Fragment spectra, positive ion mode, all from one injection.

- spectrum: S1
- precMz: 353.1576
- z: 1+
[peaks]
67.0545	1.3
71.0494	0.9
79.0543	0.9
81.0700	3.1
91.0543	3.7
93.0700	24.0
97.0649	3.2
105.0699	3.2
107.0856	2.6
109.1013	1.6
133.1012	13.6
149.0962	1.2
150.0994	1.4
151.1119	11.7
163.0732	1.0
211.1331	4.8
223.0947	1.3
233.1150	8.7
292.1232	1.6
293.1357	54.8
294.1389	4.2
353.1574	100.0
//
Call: Likely formula C16H26O7 ([M+Na]+, ion C16H26NaO7+). (p = 0.95). Eluted at 4.2 min.
Peak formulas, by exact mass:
  81.0700 C6H9+
  91.0543 C7H7+
  93.0700 C7H9+
  97.0649 C6H9O+
  105.0699 C8H9+
  107.0856 C8H11+
  151.1119 C10H15O+
  211.1331 C12H19O3+
  233.1150 C12H18NaO3+
  293.1357 C14H22NaO5+ (C2H4O2 lost)
  353.1574 precursor

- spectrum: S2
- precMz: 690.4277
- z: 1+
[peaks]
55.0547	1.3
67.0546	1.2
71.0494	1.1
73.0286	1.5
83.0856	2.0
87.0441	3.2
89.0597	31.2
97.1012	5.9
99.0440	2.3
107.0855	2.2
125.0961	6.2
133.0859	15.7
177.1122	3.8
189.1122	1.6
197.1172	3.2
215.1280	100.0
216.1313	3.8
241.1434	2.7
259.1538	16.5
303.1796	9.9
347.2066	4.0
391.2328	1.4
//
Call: Likely formula C31H60O15 ([M+NH4]+, ion C31H64NO15+). (p = 0.98). Eluted at 4.2 min.
Peak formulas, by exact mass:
  89.0597 C4H9O2+
  97.1012 C7H13+
  125.0961 C8H13O+
  215.1280 C11H19O4+
  259.1538 C13H23O5+
  303.1796 C15H27O6+
  347.2066 C17H31O7+
Ranked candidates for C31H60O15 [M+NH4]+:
  0.20 O=C(O)CCCCCCCC(=O)OCCOCCOCCOCCOCCOCCOCCOCCOCCOCCOCCO (in silico)
  0.80 other

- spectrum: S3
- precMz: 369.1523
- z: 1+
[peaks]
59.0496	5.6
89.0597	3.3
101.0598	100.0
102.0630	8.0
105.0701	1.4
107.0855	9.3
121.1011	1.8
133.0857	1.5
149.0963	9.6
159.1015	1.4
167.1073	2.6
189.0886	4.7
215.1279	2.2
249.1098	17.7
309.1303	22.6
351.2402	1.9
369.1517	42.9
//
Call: Likely formula C16H26O8 ([M+Na]+, ion C16H26NaO8+). (p = 0.94). Eluted at 4.2 min.
Peak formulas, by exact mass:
  59.0496 C3H7O+
  101.0598 C5H9O2+
  107.0855 C8H11+
  149.0963 C10H13O+
  189.0886 C10H14NaO2+
  249.1098 C12H18NaO4+
  309.1303 C14H22NaO6+ (C2H4O2 lost)
  369.1517 precursor

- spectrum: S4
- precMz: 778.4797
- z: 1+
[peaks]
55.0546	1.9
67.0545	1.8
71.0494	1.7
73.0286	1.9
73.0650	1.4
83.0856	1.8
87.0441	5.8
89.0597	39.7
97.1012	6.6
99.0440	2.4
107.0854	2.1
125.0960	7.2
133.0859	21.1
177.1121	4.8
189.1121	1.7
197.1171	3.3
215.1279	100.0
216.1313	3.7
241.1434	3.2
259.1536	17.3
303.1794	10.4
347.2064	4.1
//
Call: Likely formula C35H68O17 ([M+NH4]+, ion C35H72NO17+). (p = 0.98). Eluted at 4.3 min.
Peak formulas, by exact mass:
  87.0441 C4H7O2+
  89.0597 C4H9O2+
  97.1012 C7H13+
  125.0960 C8H13O+
  215.1279 C11H19O4+
  259.1536 C13H23O5+
  303.1794 C15H27O6+
  347.2064 C17H31O7+
Ranked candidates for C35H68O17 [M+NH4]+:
  0.22 O=C(O)CCCCCCCC(=O)OCCOCCOCCOCCOCCOCCOCCOCCOCCOCCOCCOCCOCCO (in silico)
  0.78 other

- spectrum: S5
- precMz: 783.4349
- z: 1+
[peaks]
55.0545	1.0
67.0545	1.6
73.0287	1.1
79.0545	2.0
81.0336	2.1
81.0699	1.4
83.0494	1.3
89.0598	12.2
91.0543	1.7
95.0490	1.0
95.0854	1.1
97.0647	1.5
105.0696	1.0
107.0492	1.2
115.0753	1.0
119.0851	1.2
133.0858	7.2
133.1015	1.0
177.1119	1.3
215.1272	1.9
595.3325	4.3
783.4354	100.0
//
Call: Likely formula C35H68O17 ([M+Na]+, ion C35H68NaO17+). Another ion of the same compound would help confirm this. (p = 0.92). Eluted at 4.3 min.
Peak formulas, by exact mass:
  55.0545 C4H7+
  67.0545 C5H7+
  73.0287 C3H5O2+
  79.0545 C6H7+
  81.0336 C5H5O+
  81.0699 C6H9+
  83.0494 C5H7O+
  89.0598 C4H9O2+
  91.0543 C7H7+
  95.0490 C6H7O+
  95.0854 C7H11+
  97.0647 C6H9O+
  105.0696 C8H9+
  107.0492 C7H7O+
  115.0753 C6H11O2+
  119.0851 C9H11+
  215.1272 C11H19O4+
  783.4354 precursor

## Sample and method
Acquired on: Q Exactive
Study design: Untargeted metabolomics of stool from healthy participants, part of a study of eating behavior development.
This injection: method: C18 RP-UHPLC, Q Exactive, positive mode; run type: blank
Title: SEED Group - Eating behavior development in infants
